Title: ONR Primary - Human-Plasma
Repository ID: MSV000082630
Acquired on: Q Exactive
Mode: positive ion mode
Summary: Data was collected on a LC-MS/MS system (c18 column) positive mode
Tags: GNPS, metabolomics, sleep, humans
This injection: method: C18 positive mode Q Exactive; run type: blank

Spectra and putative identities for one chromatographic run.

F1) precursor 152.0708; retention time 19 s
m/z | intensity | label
152.0706 | 1000 | precursor
134.0600 | 868 | C8H8NO+
106.0652 | 266 | C7H8N+
92.8997 | 139 | 
111.9684 | 102 | 
129.9788 | 89 | 
133.9282 | 88 | 
84.9595 | 87 | 
70.9420 | 80 | 
128.9864 | 58 | 
56.9652 | 55 | 
146.9962 | 45 | 
93.0573 | 28 | 
116.9715 | 22 | 
70.9580 | 19 | 
102.9702 | 18 | 
Call: The ion is C8H10NO2+. Estimated probability 0.99.
Ranked candidates for C8H9NO2 [M+H]+: N-Methylanthranilic Acid, CNc1ccccc1C(=O)O, p=0.06; 1-(5-amino-2-hydroxyphenyl)ethanone, CC(=O)c1cc(N)ccc1O, p=0.05; Acetaminophen, CC(=O)Nc1ccc(O)cc1, p=0.04; not listed, p=0.85

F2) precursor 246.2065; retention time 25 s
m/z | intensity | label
246.2065 | 1000 | precursor
146.1177 | 444 | C7H16NO2+
106.0864 | 253 | C4H12NO2+
102.0916 | 116 | C5H12NO+
138.0269 | 48 | 
118.9745 | 45 | 
73.0288 | 43 | C3H5O2+
58.9753 | 40 | 
Call: Ion C13H28NO3+, likely [M+H]+ of C13H27NO3; structure open. Estimated probability 0.94.
Ranked candidates for C13H27NO3 [M+H]+: CC1(C)CC(O)CC(C)(C)N1CCOCCO (in silico), p=0.18; CC1(C)CC(OCCO)CC(C)(C)N1CCO, p=0.05; CC(C)(O)CON1C(C)(C)CC(O)CC1(C)C, p=0.03; not listed, p=0.74

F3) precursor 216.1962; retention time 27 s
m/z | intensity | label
216.1960 | 1000 | precursor
116.1071 | 593 | C6H14NO+
76.0760 | 301 | C3H10NO+
157.0260 | 143 | 
151.9388 | 23 | 
85.0649 | 22 | 
123.1167 | 21 | 
Call: Ion C12H26NO2+, likely [M+H]+ of C12H25NO2; structure open. Estimated probability 0.98.
Ranked candidates for C12H25NO2 [M+H]+: 1-(2-hydroxypropyl)-2,2,6,6-tetramethylpiperidin-4-ol, CC(O)CN1C(C)(C)CC(O)CC1(C)C, p=0.30; 1-(3-hydroxypropyl)-2,2,6,6-tetramethylpiperidin-4-ol, CC1(C)CC(O)CC(C)(C)N1CCCO (in silico), p=0.08; 1-(2-methoxyethyl)-2,2,6,6-tetramethylpiperidin-4-ol, COCCN1C(C)(C)CC(O)CC1(C)C, p=0.04; not listed, p=0.58

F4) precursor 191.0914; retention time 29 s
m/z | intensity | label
87.0442 | 1000 | C4H7O2+
103.0391 | 421 | C4H7O3+
173.0123 | 100 | 
173.0713 | 83 | 
59.0496 | 74 | C3H7O+
167.9506 | 74 | 
149.9400 | 68 | 
89.0595 | 59 | C4H9O2+
73.0735 | 52 | 
167.9767 | 51 | 
52.9555 | 42 | 
Call: The ion is C8H15O5+. Estimated probability 0.99.
Ranked candidates for C8H14O5 [M+H]+: 2-(1,3-dioxolan-2-ylmethoxymethyl)-1,3-dioxolane, C1COC(COCC2OCCO2)O1, p=0.31; 2-[2-[2-(2-hydroxyethoxy)ethenoxy]ethenoxy]ethanol, OCCOC=COC=COCCO, p=0.04; not listed, p=0.65

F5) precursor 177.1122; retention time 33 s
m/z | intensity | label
89.0598 | 1000 | C4H9O2+
119.0490 | 65 | 
177.1129 | 64 | precursor
58.0656 | 57 | 
133.0861 | 54 | C6H13O3+
91.0547 | 33 | 
116.1320 | 30 | 
138.8434 | 30 | 
56.9348 | 29 | 
Call: The ion is C8H17O4+. Estimated probability 1.00.

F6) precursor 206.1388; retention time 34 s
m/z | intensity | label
76.0759 | 1000 | C3H10NO+
206.1387 | 495 | precursor
188.1281 | 336 | C9H18NO3+
102.0548 | 221 | C4H8NO2+
58.0656 | 152 | C3H8N+
170.1180 | 141 | C9H16NO2+
74.0239 | 101 | C2H4NO2+
103.0753 | 73 | C5H11O2+
85.0648 | 42 | C5H9O+
69.0702 | 39 | C5H9+
59.0496 | 29 | C3H7O+
95.0490 | 22 | C6H7O+
Call: [M+H]+, C9H19NO4, CC(C)(CO)C(O)C(=O)NCCCO, Dexpanthenol [level 2]

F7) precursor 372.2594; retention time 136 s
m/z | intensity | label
89.0597 | 1000 | C4H9O2+
133.0859 | 759 | C6H13O3+
327.2022 | 510 | C14H31O8+
177.1121 | 224 | C8H17O4+
372.2606 | 67 | precursor
283.1767 | 45 | C12H27O7+
91.9105 | 38 | 
259.3140 | 37 | 
80.9482 | 35 | 
244.9014 | 35 | 
53.9472 | 32 | 
Call: Ion C16H38NO8+, likely [M+NH4]+ of C16H34O8; structure open. Likely class: Organooxygen compounds. Estimated probability 0.94.
Ranked candidates for C16H34O8 [M+NH4]+: CCOCCOCCOCCOCCOCCOCCOCCO, p=0.20; not listed, p=0.80

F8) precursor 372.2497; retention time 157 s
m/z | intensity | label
210.1491 | 1000 | C12H20NO2+
182.1542 | 364 | C11H20NO+
337.2129 | 268 | C18H29N2O4+
228.1594 | 216 | C12H22NO3+
128.0705 | 113 | C6H10NO2+
100.1121 | 108 | C6H14N+
245.1868 | 102 | C12H25N2O3+
133.0859 | 93 | 
89.0597 | 85 | 
354.2377 | 77 | C18H32N3O4+
227.1762 | 65 | C12H23N2O2+
211.1528 | 63 | 
355.2245 | 58 | C18H31N2O5+
321.0780 | 56 | 
332.2422 | 46 | C17H34NO5+
100.0757 | 45 | C5H10NO+
70.9113 | 44 | 
149.1319 | 44 | C11H17+
Call: Ion C18H34N3O5+, likely [M+H]+ of C18H33N3O5; structure open. Estimated probability 0.74.

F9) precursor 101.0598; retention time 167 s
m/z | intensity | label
59.0496 | 1000 | C3H7O+
101.0598 | 409 | precursor
60.0448 | 114 | 
97.0076 | 102 | 
60.9581 | 42 | 
56.9652 | 29 | 
74.0604 | 26 | 
Call: The ion is C5H9O2+. Possibly formed in the source. Estimated probability 0.99.

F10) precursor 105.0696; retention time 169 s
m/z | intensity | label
105.0700 | 1000 | precursor
79.0544 | 271 | C6H7+
53.0391 | 246 | C4H5+
95.0491 | 90 | 
103.0545 | 77 | 
58.0658 | 40 | 
62.9615 | 38 | 
Call: The ion is C8H9+. Estimated probability 1.00.

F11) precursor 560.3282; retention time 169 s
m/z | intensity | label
89.0597 | 1000 | C4H9O2+
133.0857 | 585 | C6H13O3+
99.0441 | 338 | C5H7O2+
87.0441 | 251 | C4H7O2+
155.0703 | 236 | C8H11O3+
111.0439 | 142 | C6H7O2+
69.0338 | 93 | C4H5O+
83.0492 | 89 | C5H7O+
177.1120 | 79 | C8H17O4+
192.8734 | 65 | 
108.0023 | 60 | 
68.9148 | 48 | 
Call: Ion C24H50NO13+, likely [M+NH4]+ of C24H46O13; structure open. Estimated probability 0.95.

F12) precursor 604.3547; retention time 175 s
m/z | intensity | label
89.0598 | 1000 | C4H9O2+
133.0862 | 543 | C6H13O3+
87.0443 | 416 | C4H7O2+
99.0440 | 286 | C5H7O2+
155.0706 | 217 | C8H11O3+
177.1131 | 193 | C8H17O4+
111.0442 | 81 | C6H7O2+
125.0593 | 78 | C7H9O2+
69.0336 | 72 | C4H5O+
528.1230 | 68 | 
137.0595 | 63 | C8H9O2+
334.8098 | 61 | 
73.0285 | 59 | C3H5O2+
293.1257 | 58 | 
60.0711 | 42 | 
Call: Ion C26H54NO14+, likely [M+NH4]+ of C26H50O14; structure open. Estimated probability 0.92.
Ranked candidates for C26H50O14 [M+NH4]+: OCCOCCOCCOCCOCCOC1COC2C(OCCOCCOCCOCCOCCO)COC12 (in silico), p=0.11; OCCOCCOCCOCCOCCOCCOC1COC2C(OCCOCCOCCOCCO)COC12 (in silico), p=0.04; not listed, p=0.85

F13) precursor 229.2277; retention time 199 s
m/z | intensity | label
229.2274 | 1000 | precursor
212.2009 | 823 | C13H26NO+
109.1012 | 455 | C8H13+
67.0545 | 139 | C5H7+
81.0701 | 105 | C6H9+
149.9804 | 63 | 
209.1288 | 62 | 
57.0341 | 59 | C3H5O+
55.0442 | 55 | 
Call: Ion C13H29N2O+, likely [M+H]+ of C13H28N2O; structure open. Estimated probability 0.87.

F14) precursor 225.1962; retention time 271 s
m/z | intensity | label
208.1696 | 1000 | C13H22NO+
225.1965 | 994 | precursor
180.1742 | 307 | C12H22N+
81.0700 | 302 | C6H9+
162.0075 | 163 | 
56.0500 | 103 | C3H6N+
93.0697 | 102 | C7H9+
173.1314 | 101 | 
84.9596 | 100 | 
163.1485 | 97 | C12H19+
95.0855 | 75 | C7H11+
138.1278 | 72 | C9H16N+
83.0308 | 71 | 
106.9470 | 70 | 
67.0545 | 69 | C5H7+
57.0598 | 67 | 
90.9900 | 60 | 
69.0697 | 59 | C5H9+
Call: The ion is C13H25N2O+. Estimated probability 0.98.

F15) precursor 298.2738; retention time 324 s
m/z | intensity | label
81.0701 | 1000 | C6H9+
95.0856 | 908 | C7H11+
57.0704 | 536 | C4H9+
71.0858 | 532 | C5H11+
109.1013 | 516 | C8H13+
69.0702 | 511 | C5H9+
97.1012 | 496 | C7H13+
83.0856 | 422 | C6H11+
67.0546 | 370 | C5H7+
245.2277 | 365 | C18H29+
155.1429 | 297 | C10H19O+
263.2366 | 283 | C18H31O+
123.1169 | 281 | C9H15+
55.0547 | 266 | C4H7+
111.1166 | 216 | C8H15+
298.2727 | 128 | precursor
141.1271 | 126 | C9H17O+
281.2464 | 126 | C18H33O2+
Call: The ion is C18H36NO2+. Estimated probability 1.00.

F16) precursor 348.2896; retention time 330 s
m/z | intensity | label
348.2899 | 1000 | precursor
330.2787 | 469 | C22H36NO+
82.9449 | 70 | 
50.0357 | 46 | 
Call: The ion is C22H38NO2+. Estimated probability 0.99.

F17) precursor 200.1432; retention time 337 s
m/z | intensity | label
200.1432 | 1000 | precursor
172.1121 | 286 | C12H14N+
74.0967 | 134 | C4H12N+
117.9595 | 96 | 
144.0807 | 74 | C10H10N+
76.9281 | 33 | 
100.0755 | 28 | 
171.1039 | 24 | 
131.9739 | 23 | 
156.0801 | 21 | C11H10N+
91.9138 | 18 | 
158.1538 | 16 | 
86.0688 | 16 | 
132.0802 | 16 | C9H10N+
Call: The ion is C14H18N+. Estimated probability 0.93.

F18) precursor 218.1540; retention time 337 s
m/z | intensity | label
125.0961 | 1000 | C8H13O+
218.1540 | 789 | precursor
146.0965 | 376 | C10H12N+
57.0340 | 372 | C3H5O+
200.1428 | 167 | C14H18N+
107.0855 | 71 | C8H11+
162.1279 | 70 | C11H16N+
94.0651 | 66 | C6H8N+
172.1128 | 61 | C12H14N+
153.9375 | 53 | 
107.9301 | 44 | 
144.0804 | 43 | C10H10N+
139.1079 | 41 | 
101.0449 | 38 | 
166.1128 | 37 | 
65.0358 | 34 | 
Call: Ion C14H20NO+, likely [M+H]+ of C14H19NO; structure open. Estimated probability 0.82.

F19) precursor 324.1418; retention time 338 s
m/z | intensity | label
155.0315 | 1000 | C5H8NaO4+
277.1414 | 705 | 
123.1165 | 671 | C9H15+
324.1413 | 204 | precursor
81.0699 | 195 | C6H9+
115.0394 | 68 | C5H7O3+
112.1543 | 52 | 
100.0634 | 49 | 
Call: Ion C14H23NNaO6+, likely [M+Na]+ of C14H23NO6; structure open. Likely class: Fatty Acyls. Estimated probability 0.96.

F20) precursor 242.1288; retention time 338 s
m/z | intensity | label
242.1282 | 1000 | precursor
53.0391 | 328 | C4H5+
139.0864 | 315 | C7H11N2O+
95.0491 | 240 | C6H7O+
105.0449 | 91 | C6H5N2+
137.0831 | 66 | C8H11NO+•
122.0597 | 57 | C7H8NO+
225.1018 | 43 | C14H13N2O+
80.9482 | 40 | 
90.9573 | 38 | 
109.0049 | 34 | 
Call: Ion C14H16N3O+, likely [M+H]+ of C14H15N3O; structure open. Estimated probability 0.81.

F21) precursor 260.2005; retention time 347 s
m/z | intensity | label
260.2004 | 1000 | precursor
242.1899 | 177 | C17H24N+
167.1430 | 161 | C11H19O+
222.2545 | 40 | 
117.9114 | 39 | 
109.1011 | 37 | C8H13+
125.1262 | 37 | 
90.0977 | 30 | 
Call: Ion C17H26NO+, likely [M+H]+ of C17H25NO; structure open. Estimated probability 0.91.
Ranked candidates for C17H25NO [M+H]+: Vesamicol, OC1CCCCC1N1CCC(c2ccccc2)CC1, p=0.35; not listed, p=0.65

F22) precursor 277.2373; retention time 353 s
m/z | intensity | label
89.0597 | 1000 | 
95.0856 | 772 | C7H11+
81.0701 | 739 | C6H9+
109.0647 | 721 | C7H9O+
95.0491 | 565 | C6H7O+
71.0858 | 452 | C5H11+
121.1012 | 409 | C9H13+
123.0804 | 386 | C8H11O+
107.0855 | 375 | C8H11+
67.0545 | 360 | C5H7+
93.0699 | 346 | C7H9+
57.0704 | 344 | C4H9+
85.1014 | 333 | C6H13+
259.2064 | 304 | 
105.0700 | 188 | C8H9+
79.0543 | 184 | C6H7+
109.1010 | 169 | C8H13+
69.0702 | 166 | C5H9+
Call: Ion C15H33O4+, likely [M+H]+ of C15H32O4; structure open. Estimated probability 0.90.

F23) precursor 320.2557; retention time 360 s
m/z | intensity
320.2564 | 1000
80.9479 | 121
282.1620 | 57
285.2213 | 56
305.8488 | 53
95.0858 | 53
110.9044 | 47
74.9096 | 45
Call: No confident match or formula.

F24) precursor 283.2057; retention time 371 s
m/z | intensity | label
283.2048 | 1000 | precursor
161.0959 | 563 | C11H13O+
159.0803 | 354 | C11H11O+
243.1360 | 135 | 
109.1011 | 96 | C8H13+
81.0704 | 66 | C6H9+
199.8878 | 63 | 
57.0703 | 48 | C4H9+
Call: Ion formula probably C20H27O+. Estimated probability 0.51.

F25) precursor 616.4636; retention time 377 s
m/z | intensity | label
89.0599 | 1000 | C4H9O2+
133.0862 | 494 | C6H13O3+
85.1013 | 294 | C6H13+
57.0704 | 152 | C4H9+
71.0859 | 144 | C5H11+
73.0649 | 88 | C4H9O+
369.3719 | 79 | 
251.8748 | 75 | 
499.8599 | 74 | 
199.9314 | 67 | 
72.0898 | 59 | 
Call: Ion C30H66NO11+, likely [M+NH4]+ of C30H62O11; structure open. Likely class: Organooxygen compounds. Estimated probability 0.95.
Ranked candidates for C30H62O11 [M+NH4]+: CCCCCCCCCCOCCOCCOCCOCCOCCOCCOCCOCCOCCOCCO, p=0.46; not listed, p=0.54

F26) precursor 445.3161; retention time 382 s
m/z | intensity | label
69.0338 | 1000 | C4H5O+
129.0543 | 710 | C6H9O3+
83.0855 | 604 | C6H11+
97.1011 | 362 | C7H13+
95.0853 | 348 | C7H11+
83.0491 | 331 | C5H7O+
81.0700 | 319 | C6H9+
57.0703 | 307 | C4H9+
67.0545 | 280 | C5H7+
109.1013 | 279 | C8H13+
111.0442 | 252 | C6H7O2+
85.0286 | 237 | C4H5O2+
123.1170 | 220 | C9H15+
71.0858 | 215 | C5H11+
245.2255 | 197 | 
141.1270 | 195 | C9H17O+
299.2564 | 183 | 
111.1165 | 168 | C8H15+
Call: The ion is C24H45O7+. Estimated probability 0.91.

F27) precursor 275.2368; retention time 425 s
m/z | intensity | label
257.2267 | 1000 | C19H29+
275.2369 | 522 | precursor
95.0854 | 397 | C7H11+
81.0700 | 314 | C6H9+
109.1011 | 291 | C8H13+
201.1635 | 273 | C15H21+
187.1487 | 155 | C14H19+
161.1324 | 154 | C12H17+
107.0853 | 141 | C8H11+
121.1009 | 135 | C9H13+
175.1481 | 133 | C13H19+
135.1171 | 132 | C10H15+
93.0700 | 121 | C7H9+
123.1165 | 118 | C9H15+
119.0855 | 113 | C9H11+
133.1014 | 110 | C10H13+
231.2110 | 102 | C17H27+
147.1161 | 98 | C11H15+
Call: The ion is C19H31O+. Estimated probability 1.00.
